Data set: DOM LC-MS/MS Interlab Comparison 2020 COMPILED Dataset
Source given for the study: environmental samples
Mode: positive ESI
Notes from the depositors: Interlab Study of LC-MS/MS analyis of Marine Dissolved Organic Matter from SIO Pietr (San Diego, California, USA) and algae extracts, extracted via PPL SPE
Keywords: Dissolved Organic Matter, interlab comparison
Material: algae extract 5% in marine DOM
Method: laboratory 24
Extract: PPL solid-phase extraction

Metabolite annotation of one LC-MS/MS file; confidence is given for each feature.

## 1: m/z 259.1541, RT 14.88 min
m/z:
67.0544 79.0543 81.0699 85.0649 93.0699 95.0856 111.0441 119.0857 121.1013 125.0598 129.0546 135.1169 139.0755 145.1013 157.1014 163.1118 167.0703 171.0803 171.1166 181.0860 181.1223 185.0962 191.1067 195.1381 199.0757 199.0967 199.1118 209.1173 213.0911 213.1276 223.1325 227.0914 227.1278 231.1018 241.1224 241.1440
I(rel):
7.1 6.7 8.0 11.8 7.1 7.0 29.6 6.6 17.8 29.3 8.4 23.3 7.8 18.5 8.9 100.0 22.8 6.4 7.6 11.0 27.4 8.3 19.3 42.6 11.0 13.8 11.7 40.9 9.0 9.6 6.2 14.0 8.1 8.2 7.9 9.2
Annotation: C13H23O5+; most likely C13H22O5 as [M+H]+. No structure assigned. Estimated probability 0.87.
Assigned peaks: 241.1440 C13H21O4+ (H2O lost); 227.1278 C12H19O4+ (CH4O lost); 223.1325 C13H19O3+ (2 H2O lost); 209.1173 C12H17O3+ (CH6O2 lost); 199.0967 C10H15O4+ (C3H8O lost); 195.1381 C12H19O2+ (CH2O2 + H2O lost); 191.1067 C12H15O2+ (CH8O3 lost); 181.1223 C11H17O2+ (C2H6O3 lost); 181.0860 C10H13O3+ (C3H10O2 lost); 171.0803 C12H11O+ (CH12O4 lost); 163.1118 C11H15O+ (C2H8O4 lost); 157.1014 C12H13+; 145.1013 C11H13+; 139.0755 C8H11O2+; 135.1169 C10H15+; 129.0546 C6H9O3+; 125.0598 C7H9O2+; 121.1013 C9H13+; 119.0857 C9H11+; 111.0441 C6H7O2+; 95.0856 C7H11+; 93.0699 C7H9+; 85.0649 C5H9O+; 81.0699 C6H9+; 79.0543 C6H7+; 67.0544 C5H7+

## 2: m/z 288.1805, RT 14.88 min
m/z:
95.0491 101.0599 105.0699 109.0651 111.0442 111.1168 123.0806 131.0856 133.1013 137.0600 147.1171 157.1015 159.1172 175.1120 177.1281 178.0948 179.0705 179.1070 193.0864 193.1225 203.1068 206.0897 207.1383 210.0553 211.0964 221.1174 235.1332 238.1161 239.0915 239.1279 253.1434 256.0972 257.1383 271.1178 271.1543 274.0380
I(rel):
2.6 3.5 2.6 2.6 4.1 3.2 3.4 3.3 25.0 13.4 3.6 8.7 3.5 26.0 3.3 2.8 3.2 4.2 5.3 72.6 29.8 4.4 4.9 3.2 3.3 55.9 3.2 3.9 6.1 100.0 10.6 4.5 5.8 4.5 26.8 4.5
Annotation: Ion formula C14H26NO5+; adduct and structure open. Estimated probability 1.00.
Assigned peaks: 271.1543 C14H23O5+ (NH3 lost); 257.1383 C13H21O5+ (CH5N lost); 253.1434 C14H21O4+ (H2O + NH3 lost); 239.1279 C13H19O4+ (CH7NO lost); 221.1174 C13H17O3+ (CH9NO2 lost); 207.1383 C13H19O2+ (CH7NO3 lost); 203.1068 C13H15O2+ (CH11NO3 lost); 193.1225 C12H17O2+ (C2H9NO3 lost); 193.0864 C11H13O3+ (C3H13NO2 lost); 179.1070 C11H15O2+; 175.1120 C12H15O+; 157.1015 C12H13+; 137.0600 C8H9O2+; 133.1013 C10H13+; 111.0442 C6H7O2+

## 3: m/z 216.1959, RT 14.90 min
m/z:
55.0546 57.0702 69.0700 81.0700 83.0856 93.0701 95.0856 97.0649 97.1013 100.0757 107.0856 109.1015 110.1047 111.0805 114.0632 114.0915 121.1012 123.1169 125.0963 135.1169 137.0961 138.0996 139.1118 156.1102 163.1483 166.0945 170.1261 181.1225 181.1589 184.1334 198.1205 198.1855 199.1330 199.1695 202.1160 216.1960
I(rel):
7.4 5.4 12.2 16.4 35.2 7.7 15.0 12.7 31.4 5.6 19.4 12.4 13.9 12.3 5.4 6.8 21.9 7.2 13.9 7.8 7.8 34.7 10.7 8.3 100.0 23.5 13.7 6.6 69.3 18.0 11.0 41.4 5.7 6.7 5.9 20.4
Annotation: Ion formula C12H26NO2+; adduct and structure open. Estimated probability 1.00.
Assigned peaks: 216.1960 C12H26NO2+ precursor; 199.1695 C12H23O2+ (NH3 lost); 198.1855 C12H24NO+ (H2O lost); 181.1589 C12H21O+ (H2O + NH3 lost); 163.1483 C12H19+ (2 H2O + NH3 lost); 139.1118 C9H15O+ (C3H11NO lost); 135.1169 C10H15+ (C2H11NO2 lost); 123.1169 C9H15+ (C3H11NO2 lost); 121.1012 C9H13+ (C3H13NO2 lost); 114.0915 C6H12NO+; 111.0805 C7H11O+; 109.1015 C8H13+; 107.0856 C8H11+; 100.0757 C5H10NO+; 97.1013 C7H13+; 97.0649 C6H9O+; 95.0856 C7H11+; 93.0701 C7H9+; 83.0856 C6H11+; 81.0700 C6H9+; 69.0700 C5H9+; 57.0702 C4H9+; 55.0546 C4H7+
